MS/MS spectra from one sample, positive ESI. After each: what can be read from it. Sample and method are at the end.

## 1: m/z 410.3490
55.055:12[C4H7+] 57.070:16[C4H9+] 67.055:5[C5H7+] 69.070:43[C5H9+] 71.049:5[C4H7O+] 71.086:10[C5H11+] 81.070:13[C6H9+] 83.086:29[C6H11+] 85.065:6[C5H9O+] 85.102:9[C6H13+] 89.060:100 93.070:7[C7H9+] 95.086:14[C7H11+] 97.101:32[C7H13+] 99.044:11[C5H7O2+] 107.086:7[C8H11+] 109.065:6[C7H9O+] 109.101:12[C8H13+] 111.117:36[C8H15+] 123.080:6[C8H11O+] 125.096:9[C8H13O+] 125.133:14[C9H17+] 127.076:5[C7H11O2+] 127.112:6[C8H15O+] 133.086:43 149.060:8 151.097:6[C6H15O4+] 177.113:15 183.138:6[C11H19O2+] 195.123:75[C8H19O5+] 196.126:6 199.170:14[C12H23O2+] 205.122:10 223.133:14 375.311:39[C21H43O5+ (loss of H2O + NH3)] 376.315:9
Result: Likely formula C21H44O6 ([M+NH4]+, ion C21H48NO6+). RT = 3.5 min

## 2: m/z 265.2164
57.070:12[C4H9+] 67.055:73[C5H7+] 69.070:14[C5H9+] 71.086:11[C5H11+] 81.070:92[C6H9+] 83.086:10[C6H11+] 85.065:13[C5H9O+] 87.044:24[C4H7O2+] 89.023:21 93.070:28[C7H9+] 95.086:68[C7H11+] 99.080:9[C6H11O+] 107.086:20[C8H11+] 109.065:10[C7H9O+] 109.101:36[C8H13+] 119.085:11[C9H11+] 121.101:19[C9H13+] 123.080:9[C8H11O+] 123.117:29[C9H15+] 131.085:10[C10H11+] 133.101:12[C10H13+] 135.081:9[C9H11O+] 135.117:20[C10H15+] 137.096:10[C9H13O+] 137.133:19[C10H17+] 145.101:11[C11H13+] 147.117:9[C11H15+] 149.096:14[C10H13O+] 149.132:11[C11H17+] 159.117:16 163.112:11[C11H15O+] 177.127:14[C12H17O+ (loss of C5H12O)] 195.138:8[C12H19O2+ (loss of C5H10)] 247.170:12 247.206:9[C17H27O+ (loss of H2O)] 265.216:100[precursor]
Result: Composition C17H29O2+; not identified further. RT = 3.5 min

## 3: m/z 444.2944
55.055:8[C4H7+] 59.050:100[C3H7O+] 71.050:16[C4H7O+] 81.070:18[C6H9+] 83.049:10[C5H7O+] 85.065:12[C5H9O+] 93.070:26[C7H9+] 95.049:11[C6H7O+] 95.086:21[C7H11+] 97.065:10[C6H9O+] 97.101:8[C7H13+] 99.044:30[C5H7O2+] 99.080:10[C6H11O+] 105.070:10[C8H9+] 107.086:22[C8H11+] 109.065:15[C7H9O+] 109.101:20[C8H13+] 111.080:9[C7H11O+] 119.085:14[C9H11+] 121.101:14[C9H13+] 123.081:11[C8H11O+] 125.096:23[C8H13O+] 127.075:10[C7H11O2+] 127.111:9[C8H15O+] 133.101:17[C10H13+] 135.080:8[C9H11O+] 135.117:8[C10H15+] 137.096:10[C9H13O+] 147.117:11[C11H15+] 149.096:11[C10H13O+] 151.112:11[C10H15O+] 153.091:9[C9H13O2+] 155.107:8[C9H15O2+] 159.117:9[C12H15+] 163.112:8[C11H15O+] 165.127:8[C11H17O+]
Result: Likely formula C23H38O7 ([M+NH4]+, ion C23H42NO7+). RT = 3.4 min

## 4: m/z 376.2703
55.055:19[C4H7+] 57.070:23[C4H9+] 59.050:21[C3H7O+] 67.055:21[C5H7+] 69.070:42[C5H9+] 81.070:35[C6H9+] 83.086:43[C6H11+] 93.070:26[C7H9+] 95.086:36[C7H11+] 97.101:29[C7H13+] 99.044:19[C5H7O2+] 105.034:32[C7H5O+] 105.070:19[C8H9+] 107.086:35[C8H11+] 109.101:34[C8H13+] 111.081:21[C7H11O+] 111.117:19[C8H15+] 121.101:23[C9H13+] 123.081:23[C8H11O+] 125.096:43[C8H13O+] 135.081:20[C9H11O+] 137.096:20[C9H13O+] 139.112:28[C9H15O+] 149.060:45[C9H9O2+] 150.063:28 163.076:49[C10H11O2+] 179.070:30[C10H11O3+] 191.070:26[C11H11O3+] 192.074:28 259.206:19[C18H27O+] 277.216:100[C18H29O2+ (loss of CH9NO4)] 278.218:19 295.226:47[C18H31O3+ (loss of CH7NO3)] 305.211:66[C19H29O3+ (loss of H9NO3)] 323.222:72[C19H31O4+ (loss of 2 H2O + NH3)] 341.233:49[C19H33O5+ (loss of H2O + NH3)]
Result: Likely formula C19H34O6 ([M+NH4]+, ion C19H38NO6+). RT = 3.7 min

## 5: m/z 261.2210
55.055:5[C4H7+] 57.070:6[C4H9+] 67.055:12[C5H7+] 69.070:22[C5H9+] 79.055:5[C6H7+] 81.070:20[C6H9+] 93.070:11[C7H9+] 95.086:21[C7H11+] 105.070:12[C8H9+] 107.086:13[C8H11+] 109.101:12[C8H13+] 111.117:5[C8H15+] 119.085:10[C9H11+] 121.101:19[C9H13+] 123.080:8[C8H11O+] 123.117:6[C9H15+] 131.086:8[C10H11+] 133.101:11[C10H13+] 135.117:13[C10H15+] 145.101:10[C11H13+] 147.117:16[C11H15+] 149.096:4[C10H13O+] 149.133:8[C11H17+] 151.111:6[C10H15O+] 159.117:8[C12H15+] 161.132:10[C12H17+] 163.112:30[C11H15O+ (loss of C7H14)] 163.148:5[C12H19+ (loss of C6H10O)] 173.133:8[C13H17+ (loss of C5H12O)] 175.148:13[C13H19+ (loss of C5H10O)] 177.128:9[C12H17O+ (loss of C6H12)] 187.148:5[C14H19+ (loss of C4H10O)] 201.164:4[C15H21+ (loss of C3H8O)] 243.211:29[C18H27+ (loss of H2O)] 244.214:6 261.221:100[precursor]
Result: Composition C18H29O+; not identified further. RT = 3.5 min

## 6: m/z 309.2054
57.070:10 67.055:15[C5H7+] 69.070:12[C5H9+] 71.086:15 79.054:12[C6H7+] 81.070:22[C6H9+] 83.086:9[C6H11+] 85.065:9[C5H9O+] 93.070:16[C7H9+] 95.049:10[C6H7O+] 95.086:20[C7H11+] 99.081:10[C6H11O+] 105.070:10[C8H9+] 107.086:16[C8H11+] 109.065:9[C7H9O+] 109.101:15[C8H13+] 111.080:9[C7H11O+] 119.086:12[C9H11+] 121.101:10[C9H13+] 123.081:12[C8H11O+] 125.096:9[C8H13O+] 133.101:9[C10H13+] 135.080:9[C9H11O+] 137.060:11[C8H9O2+] 137.096:11[C9H13O+] 147.117:9[C11H15+] 151.112:9[C10H15O+] 165.091:11[C10H13O2+] 179.107:9[C11H15O2+] 193.122:23 245.190:10[C17H25O+ (loss of CH2O2 + H2O)] 263.200:14[C17H27O2+ (loss of CH2O2)] 273.185:16[C18H25O2+ (loss of 2 H2O)] 291.195:100[C18H27O3+ (loss of H2O)] 292.198:24 309.205:61[precursor]
Result: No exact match. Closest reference: FA 18:2;O3 ([M+H-2H2O]+ 293.2111), shifted by +15.9949 (+O). That gives C18H29O4+. Treat the relationship as a lead only. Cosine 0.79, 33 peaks. RT = 3.6 min

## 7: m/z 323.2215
55.018:25[C3H3O+] 55.055:28[C4H7+] 57.070:29 67.055:25[C5H7+] 69.070:32[C5H9+] 71.086:36 81.070:47[C6H9+] 83.086:24[C6H11+] 93.070:47[C7H9+] 95.086:52[C7H11+] 97.101:37[C7H13+] 99.044:36[C5H7O2+] 99.080:29[C6H11O+] 107.086:41[C8H11+] 109.065:30[C7H9O+] 109.102:29[C8H13+] 111.081:22[C7H11O+] 119.086:30[C9H11+] 121.101:34[C9H13+] 123.080:26[C8H11O+] 125.096:100[C8H13O+] 133.101:24[C10H13+] 135.081:26[C9H11O+] 137.096:23[C9H13O+] 139.075:29[C8H11O2+] 147.117:22[C11H15+] 153.091:30[C9H13O2+] 165.091:30[C10H13O2+] 205.159:46 207.138:38[C13H19O2+] 259.168:22 277.216:46 287.164:28 305.174:25 305.211:35[C19H29O3+ (loss of H2O)] 323.220:76[precursor]
Result: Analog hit: FA 18:3;O2 | [M+H-H2O]+ | delta +30.0106 | +CH2O. That gives C19H31O4+. The link is tentative. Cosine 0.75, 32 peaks. Co-elutes with scan 4, which gives this ion as a fragment: possibly formed in the source. RT = 3.6 min

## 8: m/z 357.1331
55.055:7[C4H7+] 57.070:19[C4H9+] 59.050:6[C3H7O+] 67.055:7[C5H7+] 79.055:6[C6H7+] 81.070:11[C6H9+] 83.086:21[C6H11+] 85.101:16[C6H13+] 93.070:10[C7H9+] 95.086:17[C7H11+] 97.101:18[C7H13+] 99.044:6[C5H7O2+] 105.034:24[C7H5O+] 107.086:12[C8H11+] 109.101:13[C8H13+] 111.080:9[C7H11O+] 113.096:14[C7H13O+] 119.086:6[C9H11+] 123.081:10[C8H11O+] 125.096:25[C8H13O+] 127.112:8[C8H15O+] 137.096:7[C9H13O+] 141.091:6[C8H13O2+] 147.044:19[C9H7O2+] 149.060:100[C9H9O2+] 149.096:6[C10H13O+] 150.063:10 151.076:5[C9H11O2+] 153.091:6[C9H13O2+] 155.107:7[C9H15O2+] 175.097:7[C8H15O4+] 187.097:8[C9H15O4+] 189.112:14 191.070:70[C11H11O3+] 192.074:8 341.196:5
Result: Likely formula C20H20O6 ([M+H]+, ion C20H21O6+). RT = 3.7 min

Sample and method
Organism or sample type: Homo sapiens
Mass spectrometer: Q Exactive
Method: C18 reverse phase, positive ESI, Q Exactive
Material: oral cavity swab
Extract: ethanol-water (9:1)
Keywords: SEED, untargeted metabolomics, fecal
